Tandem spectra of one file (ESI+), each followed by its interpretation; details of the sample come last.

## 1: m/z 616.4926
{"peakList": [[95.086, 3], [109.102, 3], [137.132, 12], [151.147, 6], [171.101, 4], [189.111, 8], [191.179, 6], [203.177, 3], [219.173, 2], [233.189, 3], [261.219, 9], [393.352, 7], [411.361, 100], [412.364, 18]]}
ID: Ion C38H66NO5+, likely [M+NH4]+ of C38H62O5; structure open. Confidence 0.91. Retention 14.9 min.
Peak formulas, by exact mass: 137.132 = C10H17+; 151.147 = C11H19+; 189.111 = C9H17O4+; 261.219 = C18H29O+; 393.352 = C29H45+; 411.361 = C29H47O+

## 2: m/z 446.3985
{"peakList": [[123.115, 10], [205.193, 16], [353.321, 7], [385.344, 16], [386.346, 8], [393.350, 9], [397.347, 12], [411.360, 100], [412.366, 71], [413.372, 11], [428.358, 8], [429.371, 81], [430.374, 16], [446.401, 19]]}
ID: Composition C29H52NO2+; not identified further. Confidence 1.00. Retention 14.9 min.
Peak formulas, by exact mass: 205.193 = C15H25+; 353.321 = C26H41+ loss of C3H11NO2; 385.344 = C27H45O+ loss of C2H7NO; 393.350 = C29H45+ loss of 2 H2O + NH3; 397.347 = C28H45O+ loss of CH7NO; 411.360 = C29H47O+ loss of H2O + NH3; 429.371 = C29H49O2+ loss of NH3; 446.401 = C29H52NO2+ precursor

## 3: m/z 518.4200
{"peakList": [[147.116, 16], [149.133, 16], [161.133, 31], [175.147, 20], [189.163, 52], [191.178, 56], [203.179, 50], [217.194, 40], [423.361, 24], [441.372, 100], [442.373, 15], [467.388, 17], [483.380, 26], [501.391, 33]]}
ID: Ion C32H56NO4+, likely [M+NH4]+ of C32H52O4; structure open. Class: Prenol lipids. Confidence 0.98. Retention 14.9 min.
Peak formulas, by exact mass: 147.116 = C11H15+; 175.147 = C13H19+; 217.194 = C16H25+; 423.361 = C30H47O+ loss of C2H9NO3; 441.372 = C30H49O2+ loss of C2H7NO2; 483.380 = C32H51O3+ loss of H2O + NH3; 501.391 = C32H53O4+ loss of NH3

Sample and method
Source given for the study: eudicotyledons
MS platform: Maxis II q-TOF
Preparation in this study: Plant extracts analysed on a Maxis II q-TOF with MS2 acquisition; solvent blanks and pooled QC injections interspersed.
Study: Various plant parts
